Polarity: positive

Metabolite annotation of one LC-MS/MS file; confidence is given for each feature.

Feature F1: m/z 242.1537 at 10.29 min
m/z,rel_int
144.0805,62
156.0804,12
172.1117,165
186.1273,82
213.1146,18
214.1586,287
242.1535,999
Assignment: Composition C16H20NO+; not identified further. Estimated probability 0.99.
Peak assignments: m/z 242.1535 precursor; m/z 214.1586 C15H20N+ (loss of CO); m/z 186.1273 C13H16N+ (loss of C3H4O); m/z 172.1117 C12H14N+ (loss of C4H6O); m/z 156.0804 C11H10N+ (loss of C5H10O); m/z 144.0805 C10H10N+ (loss of C6H10O)

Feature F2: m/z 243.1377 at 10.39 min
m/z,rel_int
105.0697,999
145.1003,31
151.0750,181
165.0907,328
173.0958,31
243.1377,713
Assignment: Composition C16H19O2+; not identified further. Estimated probability 1.00.
Peak assignments: m/z 243.1377 precursor; m/z 165.0907 C10H13O2+ (loss of C6H6); m/z 151.0750 C9H11O2+ (loss of C7H8); m/z 105.0697 C8H9+

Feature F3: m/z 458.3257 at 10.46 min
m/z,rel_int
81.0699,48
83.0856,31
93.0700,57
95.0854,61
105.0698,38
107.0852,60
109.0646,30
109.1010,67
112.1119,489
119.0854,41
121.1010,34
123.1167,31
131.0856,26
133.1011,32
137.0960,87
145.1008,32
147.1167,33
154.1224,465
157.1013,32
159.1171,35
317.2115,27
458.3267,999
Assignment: Composition C28H44NO4+; not identified further. Estimated probability 0.99.
Peak assignments: m/z 458.3267 precursor; m/z 317.2115 C20H29O3+; m/z 159.1171 C12H15+; m/z 157.1013 C12H13+; m/z 154.1224 C9H16NO+; m/z 147.1167 C11H15+; m/z 145.1008 C11H13+; m/z 137.0960 C9H13O+; m/z 133.1011 C10H13+; m/z 131.0856 C10H11+; m/z 123.1167 C9H15+; m/z 121.1010 C9H13+; m/z 119.0854 C9H11+; m/z 112.1119 C7H14N+; m/z 109.1010 C8H13+; m/z 109.0646 C7H9O+; m/z 107.0852 C8H11+; m/z 105.0698 C8H9+; m/z 95.0854 C7H11+; m/z 93.0700 C7H9+; m/z 83.0856 C6H11+; m/z 81.0699 C6H9+

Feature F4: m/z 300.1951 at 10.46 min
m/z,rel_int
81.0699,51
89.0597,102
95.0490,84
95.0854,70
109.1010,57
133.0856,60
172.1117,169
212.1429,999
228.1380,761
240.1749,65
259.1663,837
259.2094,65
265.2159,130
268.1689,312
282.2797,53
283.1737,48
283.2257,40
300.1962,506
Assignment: Composition C19H26NO2+; not identified further. Likely class: Indoles and derivatives. Estimated probability 0.97.
Peak assignments: m/z 300.1962 precursor; m/z 268.1689 C18H22NO+ (loss of CH4O); m/z 240.1749 C17H22N+ (loss of C2H4O2); m/z 228.1380 C15H18NO+ (loss of C4H8O); m/z 212.1429 C15H18N+ (loss of C4H8O2); m/z 172.1117 C12H14N+; m/z 109.1010 C8H13+; m/z 95.0854 C7H11+; m/z 95.0490 C6H7O+; m/z 81.0699 C6H9+

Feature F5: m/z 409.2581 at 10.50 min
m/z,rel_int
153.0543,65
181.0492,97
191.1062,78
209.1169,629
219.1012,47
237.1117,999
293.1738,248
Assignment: Best ion formula, uncertain: C23H37O6+. Estimated probability 0.85.
Peak assignments: m/z 293.1738 C17H25O4+; m/z 237.1117 C13H17O4+; m/z 219.1012 C13H15O3+; m/z 209.1169 C12H17O3+; m/z 191.1062 C12H15O2+; m/z 181.0492 C9H9O4+; m/z 153.0543 C8H9O3+

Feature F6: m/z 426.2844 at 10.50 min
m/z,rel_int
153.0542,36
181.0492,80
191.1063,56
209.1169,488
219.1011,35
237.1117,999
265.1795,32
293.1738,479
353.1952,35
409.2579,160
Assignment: Likely formula C23H36O6 ([M+NH4]+, ion C23H40NO6+). Estimated probability 0.93.
Peak assignments: m/z 409.2579 C23H37O6+ (loss of NH3); m/z 293.1738 C17H25O4+; m/z 237.1117 C13H17O4+; m/z 209.1169 C12H17O3+; m/z 191.1063 C12H15O2+; m/z 181.0492 C9H9O4+

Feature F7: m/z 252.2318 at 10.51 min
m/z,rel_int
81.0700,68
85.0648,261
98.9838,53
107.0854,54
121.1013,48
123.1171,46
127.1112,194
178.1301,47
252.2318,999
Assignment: Best ion formula, uncertain: C16H30NO+. Estimated probability 0.81.
Peak assignments: m/z 252.2318 precursor; m/z 127.1112 C8H15O+; m/z 123.1171 C9H15+; m/z 121.1013 C9H13+; m/z 107.0854 C8H11+; m/z 85.0648 C5H9O+; m/z 81.0700 C6H9+

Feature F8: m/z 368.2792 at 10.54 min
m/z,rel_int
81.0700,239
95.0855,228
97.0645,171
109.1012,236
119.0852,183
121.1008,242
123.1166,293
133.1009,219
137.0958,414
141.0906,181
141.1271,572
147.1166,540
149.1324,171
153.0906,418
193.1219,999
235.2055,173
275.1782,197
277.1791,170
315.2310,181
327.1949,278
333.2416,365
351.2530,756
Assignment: Likely formula C21H34O4 ([M+NH4]+, ion C21H38NO4+). Estimated probability 0.92.
Peak assignments: m/z 351.2530 C21H35O4+ (loss of NH3); m/z 333.2416 C21H33O3+ (loss of H2O + NH3); m/z 315.2310 C21H31O2+ (loss of 2 H2O + NH3); m/z 235.2055 C16H27O+; m/z 193.1219 C12H17O2+; m/z 153.0906 C9H13O2+; m/z 149.1324 C11H17+; m/z 147.1166 C11H15+; m/z 141.1271 C9H17O+; m/z 141.0906 C8H13O2+; m/z 137.0958 C9H13O+; m/z 133.1009 C10H13+; m/z 123.1166 C9H15+; m/z 121.1008 C9H13+; m/z 119.0852 C9H11+; m/z 109.1012 C8H13+; m/z 97.0645 C6H9O+; m/z 95.0855 C7H11+; m/z 81.0700 C6H9+
Ranked candidates for C21H34O4 [M+NH4]+: 6% CCC1OC(=O)C(C)=CC(C)C(O)C(C)CC(C)C(=O)C(C)=CC1C; 4% Tetrahydrocorticosterone, CC12CC(O)C3C(CCC4CC(O)CCC43C)C1CCC2C(=O)CO; 90% not listed

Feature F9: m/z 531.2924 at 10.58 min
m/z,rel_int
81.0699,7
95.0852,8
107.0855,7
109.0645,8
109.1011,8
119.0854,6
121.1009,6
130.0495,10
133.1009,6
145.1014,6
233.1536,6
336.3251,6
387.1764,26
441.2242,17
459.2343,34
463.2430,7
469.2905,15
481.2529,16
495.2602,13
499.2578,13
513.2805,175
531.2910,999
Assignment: Likely formula C28H44O8 ([M+Na]+, ion C28H44NaO8+). Estimated probability 0.98.
Peak assignments: m/z 531.2910 precursor; m/z 513.2805 C28H42NaO7+ (loss of H2O); m/z 469.2905 C27H42NaO5+ (loss of CH2O3); m/z 459.2343 C24H36NaO7+ (loss of C4H8O); m/z 441.2242 C24H34NaO6+ (loss of C4H10O2); m/z 387.1764 C20H28NaO6+; m/z 109.1011 C8H13+; m/z 109.0645 C7H9O+; m/z 107.0855 C8H11+; m/z 95.0852 C7H11+

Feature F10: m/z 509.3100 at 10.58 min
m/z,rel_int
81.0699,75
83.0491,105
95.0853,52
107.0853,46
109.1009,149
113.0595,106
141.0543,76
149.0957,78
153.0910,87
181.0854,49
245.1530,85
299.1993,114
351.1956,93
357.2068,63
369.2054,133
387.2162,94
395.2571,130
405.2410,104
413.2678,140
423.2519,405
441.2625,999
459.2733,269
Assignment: Likely formula C28H44O8 ([M+H]+, ion C28H45O8+). Estimated probability 0.95.
Peak assignments: m/z 459.2733 C27H39O6+ (loss of CH6O2); m/z 441.2625 C27H37O5+ (loss of CH8O3); m/z 423.2519 C27H35O4+ (loss of CH10O4); m/z 413.2678 C26H37O4+ (loss of C2H8O4); m/z 405.2410 C27H33O3+; m/z 395.2571 C26H35O3+; m/z 299.1993 C20H27O2+; m/z 245.1530 C16H21O2+; m/z 181.0854 C10H13O3+; m/z 153.0910 C9H13O2+; m/z 149.0957 C10H13O+; m/z 141.0543 C7H9O3+; m/z 113.0595 C6H9O2+; m/z 109.1009 C8H13+; m/z 107.0853 C8H11+; m/z 95.0853 C7H11+; m/z 83.0491 C5H7O+; m/z 81.0699 C6H9+

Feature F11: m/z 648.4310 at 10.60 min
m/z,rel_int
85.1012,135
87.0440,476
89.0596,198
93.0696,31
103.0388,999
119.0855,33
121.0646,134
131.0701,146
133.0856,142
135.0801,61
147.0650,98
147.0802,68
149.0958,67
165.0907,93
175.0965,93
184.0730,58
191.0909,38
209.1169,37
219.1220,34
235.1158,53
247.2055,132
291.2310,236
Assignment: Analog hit: Nonoxynol-9 | CCCCCCCCCc1ccc(OCCOCCOCCOCCOCCOCCOCCOCCOCCO)cc1 | [M+NH4]+ | delta +13.9793 | +O -H2. That gives C33H58O11 ([M+NH4]+). Treat the relationship as a lead only.
Peak assignments: m/z 291.2310 C19H31O2+; m/z 247.2055 C17H27O+; m/z 209.1169 C12H17O3+; m/z 191.0909 C8H15O5+; m/z 175.0965 C8H15O4+; m/z 165.0907 C10H13O2+; m/z 149.0958 C10H13O+; m/z 147.0802 C10H11O+; m/z 147.0650 C6H11O4+; m/z 135.0801 C9H11O+; m/z 133.0856 C6H13O3+; m/z 131.0701 C6H11O3+; m/z 121.0646 C8H9O+; m/z 119.0855 C9H11+; m/z 103.0388 C4H7O3+; m/z 93.0696 C7H9+; m/z 89.0596 C4H9O2+; m/z 87.0440 C4H7O2+; m/z 85.1012 C6H13+

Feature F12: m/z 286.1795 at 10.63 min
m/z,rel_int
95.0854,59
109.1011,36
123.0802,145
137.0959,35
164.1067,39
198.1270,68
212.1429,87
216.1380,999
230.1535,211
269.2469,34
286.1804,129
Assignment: Best ion formula, uncertain: C18H24NO2+. Estimated probability 0.85.
Peak assignments: m/z 286.1804 precursor; m/z 230.1535 C15H20NO+ (loss of C3H4O); m/z 216.1380 C14H18NO+ (loss of C4H6O); m/z 212.1429 C15H18N+ (loss of C3H6O2); m/z 198.1270 C14H16N+ (loss of C4H8O2); m/z 123.0802 C8H11O+; m/z 95.0854 C7H11+

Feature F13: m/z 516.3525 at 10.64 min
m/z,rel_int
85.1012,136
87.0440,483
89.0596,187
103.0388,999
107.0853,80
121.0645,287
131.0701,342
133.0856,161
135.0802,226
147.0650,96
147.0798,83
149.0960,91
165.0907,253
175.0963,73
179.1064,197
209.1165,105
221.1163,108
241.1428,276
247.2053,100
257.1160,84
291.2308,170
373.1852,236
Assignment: Composition C27H50NO8+; not identified further. Estimated probability 0.99.
Peak assignments: m/z 373.1852 C18H29O8+; m/z 291.2308 C19H31O2+; m/z 257.1160 C16H17O3+; m/z 247.2053 C17H27O+; m/z 241.1428 C13H21O4+; m/z 221.1163 C13H17O3+; m/z 209.1165 C12H17O3+; m/z 179.1064 C11H15O2+; m/z 175.0963 C8H15O4+; m/z 165.0907 C10H13O2+; m/z 149.0960 C10H13O+; m/z 147.0798 C10H11O+; m/z 147.0650 C6H11O4+; m/z 135.0802 C9H11O+; m/z 131.0701 C6H11O3+; m/z 121.0645 C8H9O+; m/z 107.0853 C8H11+; m/z 103.0388 C4H7O3+; m/z 87.0440 C4H7O2+; m/z 85.1012 C6H13+

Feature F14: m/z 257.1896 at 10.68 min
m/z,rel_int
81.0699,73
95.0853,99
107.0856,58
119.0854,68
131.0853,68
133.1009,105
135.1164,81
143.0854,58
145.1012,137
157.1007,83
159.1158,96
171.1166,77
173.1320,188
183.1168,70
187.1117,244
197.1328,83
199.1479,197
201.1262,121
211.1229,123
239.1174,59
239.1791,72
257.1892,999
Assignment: Composition C18H25O+; not identified further. Estimated probability 1.00.
Peak assignments: m/z 257.1892 precursor; m/z 239.1791 C18H23+ (loss of H2O); m/z 201.1262 C14H17O+ (loss of C4H8); m/z 199.1479 C15H19+ (loss of C3H6O); m/z 197.1328 C15H17+ (loss of C3H8O); m/z 187.1117 C13H15O+ (loss of C5H10); m/z 183.1168 C14H15+ (loss of C4H10O); m/z 173.1320 C13H17+ (loss of C5H8O); m/z 171.1166 C13H15+ (loss of C5H10O); m/z 159.1158 C12H15+ (loss of C6H10O); m/z 157.1007 C12H13+; m/z 145.1012 C11H13+; m/z 143.0854 C11H11+; m/z 135.1164 C10H15+; m/z 133.1009 C10H13+; m/z 131.0853 C10H11+; m/z 119.0854 C9H11+; m/z 107.0856 C8H11+; m/z 95.0853 C7H11+; m/z 81.0699 C6H9+

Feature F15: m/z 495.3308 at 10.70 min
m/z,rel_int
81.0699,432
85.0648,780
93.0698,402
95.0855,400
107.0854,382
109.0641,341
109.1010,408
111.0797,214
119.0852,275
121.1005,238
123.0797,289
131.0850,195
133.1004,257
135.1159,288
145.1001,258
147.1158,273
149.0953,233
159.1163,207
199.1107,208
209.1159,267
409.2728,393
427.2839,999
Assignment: Likely formula C28H46O7 ([M+H]+, ion C28H47O7+). Estimated probability 0.84.
Peak assignments: m/z 427.2839 C27H39O4+ (loss of CH8O3); m/z 409.2728 C27H37O3+ (loss of CH10O4); m/z 209.1159 C12H17O3+; m/z 199.1107 C14H15O+; m/z 159.1163 C12H15+; m/z 149.0953 C10H13O+; m/z 147.1158 C11H15+; m/z 145.1001 C11H13+; m/z 135.1159 C10H15+; m/z 133.1004 C10H13+; m/z 131.0850 C10H11+; m/z 123.0797 C8H11O+; m/z 121.1005 C9H13+; m/z 119.0852 C9H11+; m/z 111.0797 C7H11O+; m/z 109.1010 C8H13+; m/z 109.0641 C7H9O+; m/z 107.0854 C8H11+; m/z 95.0855 C7H11+; m/z 93.0698 C7H9+; m/z 85.0648 C5H9O+; m/z 81.0699 C6H9+

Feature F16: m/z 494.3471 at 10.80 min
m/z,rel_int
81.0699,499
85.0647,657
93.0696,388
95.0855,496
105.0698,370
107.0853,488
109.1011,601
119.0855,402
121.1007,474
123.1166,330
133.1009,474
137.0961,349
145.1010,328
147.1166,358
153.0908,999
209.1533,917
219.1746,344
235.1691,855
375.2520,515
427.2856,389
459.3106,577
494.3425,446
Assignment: Best ion formula, uncertain: C28H48NO6+. Estimated probability 0.86.
Peak assignments: m/z 494.3425 precursor; m/z 459.3106 C28H43O5+ (loss of H2O + NH3); m/z 375.2520 C23H35O4+; m/z 235.1691 C15H23O2+; m/z 219.1746 C15H23O+; m/z 209.1533 C13H21O2+; m/z 153.0908 C9H13O2+; m/z 147.1166 C11H15+; m/z 145.1010 C11H13+; m/z 137.0961 C9H13O+; m/z 133.1009 C10H13+; m/z 123.1166 C9H15+; m/z 121.1007 C9H13+; m/z 119.0855 C9H11+; m/z 109.1011 C8H13+; m/z 107.0853 C8H11+; m/z 105.0698 C8H9+; m/z 95.0855 C7H11+; m/z 93.0696 C7H9+; m/z 85.0647 C5H9O+; m/z 81.0699 C6H9+

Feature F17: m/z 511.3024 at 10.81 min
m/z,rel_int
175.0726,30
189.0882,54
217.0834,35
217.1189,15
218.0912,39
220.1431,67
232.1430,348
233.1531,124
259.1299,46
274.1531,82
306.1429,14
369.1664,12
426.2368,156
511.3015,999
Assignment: Composition C29H44NaO6+; not identified further. Another ion of the same compound would help confirm this. Estimated probability 0.98.
Peak assignments: m/z 511.3015 precursor; m/z 426.2368 C24H35NaO5+•; m/z 274.1531 C15H23NaO3+•; m/z 259.1299 C14H20NaO3+; m/z 233.1531 C15H21O2+; m/z 218.0912 C11H15NaO3+•; m/z 217.1189 C12H18NaO2+; m/z 217.0834 C11H14NaO3+; m/z 189.0882 C10H14NaO2+; m/z 175.0726 C9H12NaO2+

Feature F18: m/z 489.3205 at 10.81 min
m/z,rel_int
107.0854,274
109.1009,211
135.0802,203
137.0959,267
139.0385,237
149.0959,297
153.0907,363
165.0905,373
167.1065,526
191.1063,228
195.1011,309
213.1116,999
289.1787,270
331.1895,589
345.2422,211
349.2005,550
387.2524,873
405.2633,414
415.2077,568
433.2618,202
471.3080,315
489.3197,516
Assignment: Composition C29H45O6+; not identified further. Estimated probability 1.00.
Peak assignments: m/z 489.3197 precursor; m/z 471.3080 C29H43O5+ (loss of H2O); m/z 405.2633 C24H37O5+ (loss of C5H8O); m/z 387.2524 C24H35O4+; m/z 349.2005 C20H29O5+; m/z 345.2422 C22H33O3+; m/z 331.1895 C20H27O4+; m/z 289.1787 C18H25O3+; m/z 213.1116 C11H17O4+; m/z 195.1011 C11H15O3+; m/z 191.1063 C12H15O2+; m/z 167.1065 C10H15O2+; m/z 165.0905 C10H13O2+; m/z 153.0907 C9H13O2+; m/z 149.0959 C10H13O+; m/z 139.0385 C7H7O3+; m/z 137.0959 C9H13O+; m/z 135.0802 C9H11O+; m/z 109.1009 C8H13+; m/z 107.0854 C8H11+

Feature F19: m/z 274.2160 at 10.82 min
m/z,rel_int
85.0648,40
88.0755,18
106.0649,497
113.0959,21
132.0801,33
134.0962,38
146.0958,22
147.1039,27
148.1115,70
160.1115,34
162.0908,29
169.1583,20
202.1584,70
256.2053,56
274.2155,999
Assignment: Composition C18H28NO+; not identified further. Estimated probability 0.99.
Peak assignments: m/z 274.2155 precursor; m/z 256.2053 C18H26N+ (loss of H2O); m/z 202.1584 C14H20N+ (loss of C4H8O); m/z 169.1583 C11H21O+; m/z 162.0908 C10H12NO+; m/z 160.1115 C11H14N+; m/z 148.1115 C10H14N+; m/z 146.0958 C10H12N+; m/z 134.0962 C9H12N+; m/z 132.0801 C9H10N+; m/z 113.0959 C7H13O+; m/z 106.0649 C7H8N+; m/z 85.0648 C5H9O+

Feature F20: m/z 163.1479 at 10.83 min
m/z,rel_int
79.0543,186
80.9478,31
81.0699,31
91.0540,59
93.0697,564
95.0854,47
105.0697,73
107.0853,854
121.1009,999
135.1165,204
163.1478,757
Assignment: Composition C12H19+; not identified further. Estimated probability 1.00.
Peak assignments: m/z 163.1478 precursor; m/z 135.1165 C10H15+ (loss of C2H4); m/z 121.1009 C9H13+ (loss of C3H6); m/z 107.0853 C8H11+ (loss of C4H8); m/z 105.0697 C8H9+ (loss of C4H10); m/z 95.0854 C7H11+ (loss of C5H8); m/z 93.0697 C7H9+ (loss of C5H10); m/z 91.0540 C7H7+ (loss of C5H12); m/z 79.0543 C6H7+ (loss of C6H12)

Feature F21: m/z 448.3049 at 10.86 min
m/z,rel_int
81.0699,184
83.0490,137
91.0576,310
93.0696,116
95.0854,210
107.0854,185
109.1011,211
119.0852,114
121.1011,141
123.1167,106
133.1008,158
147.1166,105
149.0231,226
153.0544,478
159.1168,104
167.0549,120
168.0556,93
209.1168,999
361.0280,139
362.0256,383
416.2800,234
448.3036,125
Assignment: Composition C26H42NO5+; not identified further. Estimated probability 0.99.
Peak assignments: m/z 448.3036 precursor; m/z 416.2800 C25H38NO4+ (loss of CH4O); m/z 209.1168 C12H17O3+; m/z 159.1168 C12H15+; m/z 153.0544 C8H9O3+; m/z 149.0231 C8H5O3+; m/z 147.1166 C11H15+; m/z 133.1008 C10H13+; m/z 123.1167 C9H15+; m/z 121.1011 C9H13+; m/z 119.0852 C9H11+; m/z 109.1011 C8H13+; m/z 107.0854 C8H11+; m/z 95.0854 C7H11+; m/z 93.0696 C7H9+; m/z 83.0490 C5H7O+; m/z 81.0699 C6H9+

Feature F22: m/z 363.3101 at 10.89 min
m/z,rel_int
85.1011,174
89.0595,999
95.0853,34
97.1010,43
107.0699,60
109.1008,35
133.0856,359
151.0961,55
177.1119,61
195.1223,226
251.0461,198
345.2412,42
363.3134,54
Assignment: Composition C20H43O5+; not identified further. Likely class: Organooxygen compounds. Estimated probability 1.00.
Peak assignments: m/z 363.3134 precursor; m/z 195.1223 C8H19O5+; m/z 151.0961 C6H15O4+; m/z 107.0699 C4H11O3+; m/z 97.1010 C7H13+; m/z 85.1011 C6H13+

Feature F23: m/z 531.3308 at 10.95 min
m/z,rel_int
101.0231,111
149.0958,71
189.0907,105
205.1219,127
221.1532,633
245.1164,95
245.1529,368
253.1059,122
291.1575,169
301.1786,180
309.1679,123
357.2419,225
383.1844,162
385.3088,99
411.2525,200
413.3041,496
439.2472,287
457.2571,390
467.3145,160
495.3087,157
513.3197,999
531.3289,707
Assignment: Composition C31H47O7+; not identified further. Likely class: Benzene and substituted derivatives. Estimated probability 0.99.
Peak assignments: m/z 531.3289 precursor; m/z 513.3197 C31H45O6+ (loss of H2O); m/z 495.3087 C31H43O5+ (loss of 2 H2O); m/z 467.3145 C30H43O4+ (loss of CH2O2 + H2O); m/z 457.2571 C27H37O6+ (loss of C4H10O); m/z 413.3041 C27H41O3+; m/z 411.2525 C26H35O4+; m/z 385.3088 C26H41O2+; m/z 357.2419 C23H33O3+; m/z 301.1786 C19H25O3+; m/z 253.1059 C13H17O5+; m/z 245.1529 C16H21O2+; m/z 245.1164 C15H17O3+; m/z 221.1532 C14H21O2+; m/z 205.1219 C13H17O2+; m/z 189.0907 C12H13O2+; m/z 149.0958 C10H13O+; m/z 101.0231 C4H5O3+

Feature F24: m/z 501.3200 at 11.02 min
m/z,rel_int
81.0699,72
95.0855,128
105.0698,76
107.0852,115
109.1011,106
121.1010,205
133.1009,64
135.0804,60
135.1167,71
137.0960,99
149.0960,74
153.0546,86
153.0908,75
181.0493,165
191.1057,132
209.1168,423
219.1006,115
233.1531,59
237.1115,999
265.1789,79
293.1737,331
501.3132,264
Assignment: Composition C30H45O6+; not identified further. Estimated probability 0.99.
Peak assignments: m/z 293.1737 C17H25O4+; m/z 265.1789 C16H25O3+; m/z 237.1115 C13H17O4+; m/z 233.1531 C15H21O2+; m/z 219.1006 C13H15O3+; m/z 209.1168 C12H17O3+; m/z 191.1057 C12H15O2+; m/z 181.0493 C9H9O4+; m/z 153.0908 C9H13O2+; m/z 153.0546 C8H9O3+; m/z 149.0960 C10H13O+; m/z 137.0960 C9H13O+; m/z 135.1167 C10H15+; m/z 135.0804 C9H11O+; m/z 133.1009 C10H13+; m/z 121.1010 C9H13+; m/z 109.1011 C8H13+; m/z 107.0852 C8H11+; m/z 105.0698 C8H9+; m/z 95.0855 C7H11+; m/z 81.0699 C6H9+

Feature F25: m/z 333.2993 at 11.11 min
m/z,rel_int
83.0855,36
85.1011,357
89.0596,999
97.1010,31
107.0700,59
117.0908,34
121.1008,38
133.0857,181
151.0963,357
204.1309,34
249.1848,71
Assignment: Composition C19H41O4+; not identified further. Likely class: Organooxygen compounds. Estimated probability 1.00.
Peak assignments: m/z 151.0963 C6H15O4+; m/z 107.0700 C4H11O3+; m/z 85.1011 C6H13+
